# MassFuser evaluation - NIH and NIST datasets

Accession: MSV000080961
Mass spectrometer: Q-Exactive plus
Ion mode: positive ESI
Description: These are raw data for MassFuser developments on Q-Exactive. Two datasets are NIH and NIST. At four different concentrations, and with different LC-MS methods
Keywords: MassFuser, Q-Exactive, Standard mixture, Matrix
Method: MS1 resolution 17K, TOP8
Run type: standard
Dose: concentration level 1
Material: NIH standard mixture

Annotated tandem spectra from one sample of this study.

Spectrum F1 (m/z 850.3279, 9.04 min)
399.1441; 231 "C22H23O7+"
317.1017; 77 "C17H17O6+"
299.0907; 262 "C17H15O5+"
233.0444; 129 "C12H9O5+"
232.0322; 58
231.0289; 999 "C12H7O5+"
167.1067; 147 "C10H15O2+"
83.0493; 275 "C5H7O+"
55.0547; 63 "C4H7+"
Annotation: C44H52NO16+; most likely C22H24O8 as [2M+NH4]+. No structure assigned. Another ion of the same compound would help confirm this. Confidence 0.92.

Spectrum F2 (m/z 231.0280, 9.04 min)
231.0289; 999 "C12H7O5+ precursor"
203.1066; 31
203.0338; 378 "C11H7O4+"
188.0103; 93
175.0731; 33
175.0390; 648 "C10H7O3+"
147.0440; 40 "C9H7O2+"
145.0286; 28 "C9H5O2+"
119.0491; 32
91.0543; 43
Annotation: Composition C12H7O5+; not identified further. Confidence 1.00.

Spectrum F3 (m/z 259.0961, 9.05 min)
259.0962; 999 "C15H15O4+ precursor"
241.0858; 638 "C15H13O3+"
231.1015; 372 "C14H15O3+"
213.0910; 666 "C14H13O2+"
185.0961; 739 "C13H13O+"
175.0754; 410 "C11H11O2+"
157.1012; 502 "C12H13+"
142.0778; 442 "C11H10+•"
95.0491; 698 "C6H7O+"
67.0546; 388 "C5H7+"
Annotation: Composition C15H15O4+; not identified further. Confidence 1.00.

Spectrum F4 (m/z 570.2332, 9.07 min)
277.1066; 649 "C15H17O5+"
259.0962; 740 "C15H15O4+"
231.1015; 999 "C14H15O3+"
213.0910; 323 "C14H13O2+"
203.1065; 315 "C13H15O2+"
185.0961; 313 "C13H13O+"
137.0598; 302 "C8H9O2+"
95.0491; 407 "C6H7O+"
85.0649; 337 "C5H9O+"
83.0493; 994 "C5H7O+"
Annotation: Composition C30H36NO10+; not identified further. Confidence 0.97.

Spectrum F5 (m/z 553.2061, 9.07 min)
259.0959; 407 "C15H15O4+"
231.1013; 517 "C14H15O3+"
185.0961; 215 "C13H13O+"
137.0599; 280 "C8H9O2+"
109.0648; 310 "C7H9O+"
97.0649; 196 "C6H9O+"
95.0492; 368 "C6H7O+"
85.0649; 365 "C5H9O+"
83.0493; 999 "C5H7O+"
67.0546; 250 "C5H7+"
Annotation: Composition C30H33O10+; not identified further. Confidence 0.96.

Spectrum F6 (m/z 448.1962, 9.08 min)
399.1430; 72 "C22H23O7+"
317.1019; 44 "C17H17O6+"
299.0910; 174 "C17H15O5+"
233.0448; 115 "C12H9O5+"
232.0327; 83
231.0289; 999 "C12H7O5+"
167.1066; 132 "C10H15O2+"
83.0493; 271 "C5H7O+"
55.0547; 56 "C4H7+"
Annotation: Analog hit: [3-hydroxy-1-(4-methoxy-7-oxofuro[3,2-g]chromen-9-yl)oxy-3-methylbutan-2-yl] (E)-2-methylbut-2-enoate | CC=C(C)C(=O)OC(COc1c2occc2c(OC)c2ccc(=O)oc12)C(C)(C)O | [M+NH4]+ | delta +14.0157 | +CH2. Ion C23H30NO8+, neutral C23H26O8. The link is tentative.

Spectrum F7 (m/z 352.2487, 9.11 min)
334.2374; 157 "C20H32NO3+"
306.2419; 137 "C19H32NO2+"
295.2263; 247 "C18H31O3+"
277.2157; 999 "C18H29O2+"
259.2050; 236 "C18H27O+"
147.1170; 162 "C11H15+"
135.1175; 146 "C10H15+"
107.0855; 122 "C8H11+"
81.0700; 127 "C6H9+"
76.0395; 694 "C2H6NO2+"
Annotation: Composition C20H34NO4+; not identified further. Confidence 1.00.

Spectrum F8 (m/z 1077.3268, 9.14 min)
534.1196; 390
510.1191; 254
482.1246; 278
420.0770; 229
234.0874; 902
220.0719; 513
206.0926; 282
183.0765; 999
169.0608; 395 "C7H9N2O3+"
128.0343; 288 "C5H6NO3+"
Annotation: [M+H]+ of C48H48N14O14S. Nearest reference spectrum Berninamycin C, C=C1N=C(O)c2nc(oc2C)C(=C)N=C(O)C(C(C)(C)O)N=C(O)C(=C)N=C(O)c2nc(oc2C)C(=CC)N=C(O)C(C(C)O)N=C(O)c2csc(n2)-c2ccc(C(=O)NC(=C)C(=N)O)nc2-c2coc(n2)C(=C)N=C1O; the fit is partial, so an isomer is as likely.

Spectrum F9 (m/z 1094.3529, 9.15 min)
534.1202; 365
510.1181; 250
482.1208; 213
420.0765; 225
234.0873; 999
220.0719; 557
206.0928; 210
183.0765; 839
169.0613; 301 "C7H9N2O3+"
70.0656; 213
Annotation: Formula C48H48N14O14S, ion [M+NH4]+. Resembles Berninamycin C (C=C1N=C(O)c2nc(oc2C)C(=C)N=C(O)C(C(C)(C)O)N=C(O)C(=C)N=C(O)c2nc(oc2C)C(=CC)N=C(O)C(C(C)O)N=C(O)c2csc(n2)-c2ccc(C(=O)NC(=C)C(=N)O)nc2-c2coc(n2)C(=C)N=C1O) but not peak for peak; possibly an isomer.

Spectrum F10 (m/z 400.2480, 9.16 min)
400.2488; 232 "C24H34NO4+ precursor"
327.1582; 229 "C20H23O4+"
281.1532; 118 "C19H21O2+"
232.0330; 102
231.0291; 163
215.1072; 99 "C14H15O2+"
209.0442; 180
137.0596; 137 "C8H9O2+"
135.0440; 999 "C8H7O2+"
107.0493; 178 "C7H7O+"
Annotation: Composition C24H34NO4+; not identified further. Likely class: Benzodioxoles. Confidence 0.99.

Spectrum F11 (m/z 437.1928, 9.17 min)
437.1934; 337 "C24H30NaO6+ precursor"
406.1695; 141
405.1674; 999 "C23H26NaO5+"
401.2315; 81
277.1063; 121 "C15H17O5+"
259.1667; 81 "C15H24NaO2+"
243.1355; 76 "C14H20NaO2+"
191.1045; 74 "C10H16NaO2+"
185.0209; 222 "C9H6NaO3+"
184.0132; 205 "C9H5NaO3+•"
Annotation: C24H30NaO6+; most likely C24H30O6 as [M+Na]+. No structure assigned. Confidence 0.98.

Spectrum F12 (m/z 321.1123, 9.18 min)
321.1120; 999 "C20H17O4+ precursor"
303.1012; 27 "C20H15O3+"
163.0389; 299 "C9H7O3+"
149.0599; 32 "C9H9O2+"
117.0693; 29 "C9H9+"
105.0336; 40 "C7H5O+"
93.0701; 25 "C7H9+"
84.9599; 43
81.0701; 25 "C6H9+"
67.0546; 33 "C5H7+"
Annotation: Composition C20H17O4+; not identified further. Confidence 0.99.

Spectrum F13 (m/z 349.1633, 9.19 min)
349.1623; 999 "C17H26NaO6+ precursor"
289.1406; 144 "C15H22NaO4+"
247.0930; 36 "C12H16NaO4+"
171.1126; 41
167.0339; 48 "C8H7O4+"
165.0912; 115 "C10H13O2+"
152.1069; 38
123.0440; 47 "C7H7O2+"
86.0603; 27
81.0701; 27 "C6H9+"
Annotation: C17H26NaO6+; most likely C17H26O6 as [M+Na]+. No structure assigned. Confidence 0.96.
Ranked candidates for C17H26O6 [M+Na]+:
- CC(=O)OC1C=C(CO)C(=O)C(OC(=O)CC(C)C)C1C(C)C 33%
- CCC(C)C(=O)OC1C=C(CO)C(=O)C(OC(C)=O)C1C(C)C 11%
- CCC(C)C(=O)OC1C(=O)C(CO)=CC(OC(C)=O)C1C(C)C 5%
- not listed 51%

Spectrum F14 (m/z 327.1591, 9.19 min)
309.1479; 190 "C20H21O3+"
229.0860; 686 "C14H13O3+"
227.0706; 149 "C14H11O3+"
203.0702; 184 "C12H11O3+"
189.0546; 157 "C11H9O3+"
175.1117; 197 "C12H15O+"
165.0911; 999 "C10H13O2+"
137.0962; 164 "C9H13O+"
123.0440; 387 "C7H7O2+"
57.0703; 170 "C4H9+"
Annotation: Composition C20H23O4+; not identified further. Confidence 0.99.

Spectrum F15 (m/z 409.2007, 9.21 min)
391.1902; 112 "C25H27O4+"
373.1800; 97 "C25H25O3+"
269.0804; 233 "C16H13O4+"
253.0857; 116 "C16H13O3+"
252.0735; 85
251.0702; 999 "C16H11O3+"
235.0755; 181 "C16H11O2+"
139.1118; 152 "C9H15O+"
111.1168; 114 "C8H15+"
69.0702; 323 "C5H9+"
Annotation: Composition C25H29O5+; not identified further. Confidence 0.99.

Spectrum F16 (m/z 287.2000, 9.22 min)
287.2001; 999 "C19H27O2+ precursor"
269.1895; 203 "C19H25O+"
227.1795; 731 "C17H23+"
199.1482; 153 "C15H19+"
159.1169; 156 "C12H15+"
149.1325; 141 "C11H17+"
145.1012; 172 "C11H13+"
106.0863; 124
95.0855; 121 "C7H11+"
81.0700; 182 "C6H9+"
Annotation: Composition C19H27O2+; not identified further. Confidence 0.99.

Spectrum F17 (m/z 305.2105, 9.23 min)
287.2002; 970 "C19H27O2+"
269.1897; 226 "C19H25O+"
227.1796; 475 "C17H23+"
203.1796; 999
201.1638; 458 "C15H21+"
159.1170; 338 "C12H15+"
147.1169; 257 "C11H15+"
145.1013; 260 "C11H13+"
107.0855; 414 "C8H11+"
81.0700; 236 "C6H9+"
Annotation: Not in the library, but it fragments like 4-hydroxy-6-[2-(2-methyl-1,2,4a,5,6,7,8,8a-octahydronaphthalen-1-yl)ethyl]oxan-2-one (CC1C=CC2CCCCC2C1CCC1CC(O)CC(=O)O1) offset by +12.0000 = +C. Formula C19H28O3, [M+H]+. Treat the relationship as a lead only.

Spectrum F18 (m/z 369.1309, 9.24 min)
369.1310; 719 "C19H22NaO6+ precursor"
288.2040; 59
287.2004; 191
285.0733; 89 "C14H14NaO5+"
268.0659; 263
267.0626; 999 "C14H12NaO4+"
227.1795; 56
203.1790; 163
203.0702; 107 "C12H11O3+"
201.1635; 51 "C15H21+"
Annotation: C19H22NaO6+; most likely C19H22O6 as [M+Na]+. No structure assigned. Likely class: Coumarins and derivatives. Confidence 0.99.

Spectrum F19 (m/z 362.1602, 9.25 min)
327.1223; 71 "C19H19O5+"
245.0806; 114 "C14H13O4+"
228.0737; 86
227.0704; 999 "C14H11O3+"
203.0703; 40 "C12H11O3+"
187.0390; 345 "C11H7O3+"
83.0493; 937 "C5H7O+"
55.0547; 297 "C4H7+"
Annotation: C19H24NO6+; most likely C19H20O6 as [M+NH4]+. No structure assigned. Confidence 0.98.
Ranked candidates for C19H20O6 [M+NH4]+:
- CC=C(C)C(=O)OC1c2c(ccc3ccc(=O)oc23)OC1C(C)(C)O 7%
- CC(C)=CC(=O)OC1C(O)c2c(ccc3ccc(=O)oc23)OC1(C)C 7%
- CC(C)=CC(=O)OC1c2c(ccc3ccc(=O)oc23)OC(C)(C)C1O 4%
- not listed 82%

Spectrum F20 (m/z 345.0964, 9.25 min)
345.0970; 115 "C18H17O7+ precursor"
330.0731; 57
245.0807; 61 "C14H13O4+"
227.0704; 531 "C14H11O3+"
191.0338; 58 "C10H7O4+"
187.0390; 217 "C11H7O3+"
175.0389; 54 "C10H7O3+"
83.0493; 999 "C5H7O+"
55.0547; 407 "C4H7+"
Annotation: Composition C18H17O7+; not identified further. Confidence 1.00.

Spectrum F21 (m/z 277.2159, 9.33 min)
277.2154; 304 "C18H29O2+ precursor"
259.2056; 657 "C18H27O+"
241.1954; 245 "C18H25+"
231.2103; 278 "C17H27+"
217.1952; 326 "C16H25+"
213.9228; 349
203.1432; 999 "C14H19O+"
175.1483; 251 "C13H19+"
135.0805; 231 "C9H11O+"
95.0857; 211 "C7H11+"
Annotation: Composition C18H29O2+; not identified further. Confidence 1.00.

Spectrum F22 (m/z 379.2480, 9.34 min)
379.2480; 216 "C22H35O5+ precursor"
361.2374; 312 "C22H33O4+"
301.2156; 999 "C20H29O2+"
283.2051; 309 "C20H27O+"
203.1432; 225 "C14H19O+"
175.1119; 249 "C12H15O+"
159.1169; 255 "C12H15+"
135.0804; 211 "C9H11O+"
109.1012; 226 "C8H13+"
95.0856; 223 "C7H11+"
Annotation: Level 2: 5-[5-(acetyloxymethyl)-1,2,4a-trimethyl-7-oxo-3,4,8,8a-tetrahydro-2H-naphthalen-1-yl]-3-methylpentanoic acid | C22H34O5 | [M+H]+ | CC(=O)OCC1=CC(=O)CC2C1(C)CCC(C)C2(C)CCC(C)CC(=O)O

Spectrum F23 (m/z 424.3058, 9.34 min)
380.2508; 157
379.2479; 999 "C22H35O5+"
361.2374; 258 "C22H33O4+"
319.2263; 230 "C20H31O3+"
302.2189; 132
301.2156; 950
283.2050; 201
255.2103; 118
175.1118; 128 "C12H15O+"
159.1171; 116 "C12H15+"
Annotation: Composition C24H42NO5+; not identified further. Confidence 0.92.

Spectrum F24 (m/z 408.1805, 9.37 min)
408.1807; 999 "C24H26NO5+ precursor"
391.1719; 33
390.1703; 251 "C24H24NO4+"
353.1215; 82
352.1182; 802 "C20H18NO5+"
334.1074; 80 "C20H16NO4+"
322.1071; 37 "C19H16NO4+"
320.0919; 39 "C19H14NO4+"
306.1124; 40 "C19H16NO3+"
Annotation: C24H26NO5+; most likely C24H25NO5 as [M+H]+. No structure assigned. Confidence 0.92.

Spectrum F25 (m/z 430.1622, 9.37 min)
430.1627; 999 "C24H25NNaO5+ precursor"
413.1566; 21
412.1517; 147 "C24H23NNaO4+"
374.1003; 16 "C20H17NNaO5+"
372.0839; 19 "C20H15NNaO5+"
360.0837; 7 "C19H15NNaO5+"
195.0652; 81 "C10H11O4+"
Annotation: C24H25NNaO5+; most likely C24H25NO5 as [M+Na]+. No structure assigned. Confidence 0.96.

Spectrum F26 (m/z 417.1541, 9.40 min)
231.0286; 376 "C12H7O5+"
185.1175; 348 "C10H17O3+"
167.1070; 99 "C10H15O2+"
120.0890; 133
119.0857; 201 "C9H11+"
83.0493; 999 "C5H7O+"
55.0548; 273 "C4H7+"
Annotation: C22H25O8+; most likely C22H24O8 as [M+H]+. No structure assigned. Confidence 0.95.
Ranked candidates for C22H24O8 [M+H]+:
- 7H-Furo[3,2-g][1]benzopyran, 2-butenoic acid deriv., CC=C(C)C(=O)OC(COc1c2ccoc2c(OC)c2oc(=O)ccc12)C(C)(C)O 21%
- CC=C(C)C(=O)OC(COc1c2occc2c(OC)c2ccc(=O)oc12)C(C)(C)O 6%
- not listed 73%

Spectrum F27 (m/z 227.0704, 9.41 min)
227.0705; 999 "C14H11O3+ precursor"
199.0754; 106 "C13H11O2+"
199.0389; 113 "C12H7O3+"
181.9507; 24
171.0804; 42 "C12H11O+"
163.9403; 40
159.0440; 15 "C10H7O2+"
143.0858; 37 "C11H11+"
128.9508; 15
128.0620; 17 "C10H8+•"
Annotation: Ion formula probably C14H11O3+. Confidence 0.62.

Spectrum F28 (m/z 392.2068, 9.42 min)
374.2682; 125
245.0799; 364 "C14H13O4+"
227.0705; 619
187.0390; 220 "C11H7O3+"
165.0547; 153 "C9H9O3+"
150.0266; 164
149.0234; 999 "C8H5O3+"
105.0335; 149 "C7H5O+"
86.0966; 237
57.0704; 198 "C4H9+"
Annotation: Composition C21H30NO6+; not identified further. Confidence 0.96.

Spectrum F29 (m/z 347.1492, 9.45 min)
246.0843; 91
245.0808; 999 "C14H13O4+"
228.0736; 91
227.0704; 947 "C14H11O3+"
203.0702; 140 "C12H11O3+"
191.0340; 108 "C10H7O4+"
187.0389; 457 "C11H7O3+"
175.0392; 192 "C10H7O3+"
85.0649; 317 "C5H9O+"
57.0704; 457 "C4H9+"
Annotation: Composition C19H23O6+; not identified further. Confidence 1.00.

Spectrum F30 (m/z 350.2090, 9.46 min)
350.2068; 110 "C18H28N3O4+ precursor"
332.1967; 165 "C18H26N3O3+"
237.1598; 200 "C13H21N2O2+"
199.1078; 324 "C9H15N2O3+"
171.1129; 999 "C8H15N2O2+"
152.1071; 610 "C9H14NO+"
144.0811; 172 "C10H10N+"
117.0700; 159 "C9H9+"
86.0601; 588 "C4H8NO+"
58.0656; 400 "C3H8N+"
Annotation: C18H28N3O4+; most likely C18H27N3O4 as [M+H]+. No structure assigned. Likely class: Carboxylic acids and derivatives. Confidence 0.99.
